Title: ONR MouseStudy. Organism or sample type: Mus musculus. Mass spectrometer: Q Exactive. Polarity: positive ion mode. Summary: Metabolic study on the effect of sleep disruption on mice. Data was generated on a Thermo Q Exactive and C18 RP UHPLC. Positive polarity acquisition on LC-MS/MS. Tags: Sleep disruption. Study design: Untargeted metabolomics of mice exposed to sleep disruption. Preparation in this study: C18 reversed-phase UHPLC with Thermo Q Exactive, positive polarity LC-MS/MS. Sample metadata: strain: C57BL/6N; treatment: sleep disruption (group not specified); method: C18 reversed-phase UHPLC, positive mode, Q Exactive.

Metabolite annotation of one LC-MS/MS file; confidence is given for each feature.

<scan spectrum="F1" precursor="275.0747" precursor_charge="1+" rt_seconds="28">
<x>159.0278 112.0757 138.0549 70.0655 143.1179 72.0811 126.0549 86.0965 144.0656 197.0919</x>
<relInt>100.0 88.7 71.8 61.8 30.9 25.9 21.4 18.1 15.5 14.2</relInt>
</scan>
C10H12N4NaO4+; most likely C10H12N4O4 as [M+Na]+. No structure assigned. Confidence 0.92.
Annotated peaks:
- 70.0655: C4H8N+
- 72.0811: C4H10N+
- 112.0757: C6H10NO+
- 126.0549: C6H8NO2+
- 138.0549: C7H8NO2+
- 144.0656: C6H10NO3+
- 159.0278: C5H4N4NaO+
Candidates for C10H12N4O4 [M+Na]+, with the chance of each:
- Deoxyinosine, O=c1[nH]cnc2c1ncn2C1CC(O)C(CO)O1 (0.28)
- something else (0.72)

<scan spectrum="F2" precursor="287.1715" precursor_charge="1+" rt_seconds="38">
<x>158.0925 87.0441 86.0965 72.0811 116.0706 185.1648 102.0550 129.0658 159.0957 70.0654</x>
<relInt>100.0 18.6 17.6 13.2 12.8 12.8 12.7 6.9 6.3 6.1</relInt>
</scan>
Best ion formula, uncertain: C12H23N4O4+. This ion alone may not settle the call. Confidence 0.68.
Annotated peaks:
- 70.0654: C4H8N+
- 72.0811: C4H10N+
- 86.0965: C5H12N+
- 87.0441: C4H7O2+
- 102.0550: C4H8NO2+
- 116.0706: C5H10NO2+
- 129.0658: C5H9N2O2+
- 158.0925: C6H12N3O2+
- 185.1648: C10H21N2O+

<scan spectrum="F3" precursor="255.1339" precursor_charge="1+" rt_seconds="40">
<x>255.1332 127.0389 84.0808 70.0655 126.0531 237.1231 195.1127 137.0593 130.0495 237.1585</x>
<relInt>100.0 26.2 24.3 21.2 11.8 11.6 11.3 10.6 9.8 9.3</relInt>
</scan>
The ion is C12H19N2O4+. This ion alone may not settle the call. Confidence 0.93.
Annotated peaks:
- 70.0655: C4H8N+
- 84.0808: C5H10N+
- 127.0389: C6H7O3+
- 130.0495: C5H8NO3+
- 137.0593: C8H9O2+
- 195.1127: C10H15N2O2+ loss of C2H4O2
- 237.1231: C12H17N2O3+ loss of H2O
- 255.1332: precursor

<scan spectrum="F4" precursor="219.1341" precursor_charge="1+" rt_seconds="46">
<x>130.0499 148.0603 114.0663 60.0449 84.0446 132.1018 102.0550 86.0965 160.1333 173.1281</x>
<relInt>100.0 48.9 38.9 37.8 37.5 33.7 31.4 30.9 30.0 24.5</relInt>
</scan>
The ion is C9H19N2O4+. Likely class: Carboxylic acids and derivatives. May be an in-source fragment. Confidence 1.00.
Annotated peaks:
- 60.0449: C2H6NO+
- 84.0446: C4H6NO+
- 86.0965: C5H12N+
- 102.0550: C4H8NO2+
- 130.0499: C5H8NO3+ loss of C4H11NO
- 132.1018: C6H14NO2+ loss of C3H5NO2
- 148.0603: C5H10NO4+ loss of C4H9N
- 160.1333: C8H18NO2+ loss of CHNO2
- 173.1281: C8H17N2O2+ loss of CH2O2

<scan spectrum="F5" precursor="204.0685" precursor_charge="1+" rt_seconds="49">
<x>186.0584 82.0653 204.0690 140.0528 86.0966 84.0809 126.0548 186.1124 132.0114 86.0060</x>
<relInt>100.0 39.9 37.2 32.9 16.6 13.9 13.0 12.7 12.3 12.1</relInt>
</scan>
The ion is C8H14NO3S+. Likely class: Carboxylic acids and derivatives. Confidence 0.97.
Annotated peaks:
- 82.0653: C5H8N+
- 84.0809: C5H10N+
- 86.0060: C3H4NS+
- 86.0966: C5H12N+
- 126.0548: C6H8NO2+ loss of C2H6OS
- 132.0114: C4H6NO2S+ loss of C4H8O
- 140.0528: C7H10NS+ loss of CH2O2 + H2O
- 186.0584: C8H12NO2S+ loss of H2O
- 204.0690: precursor
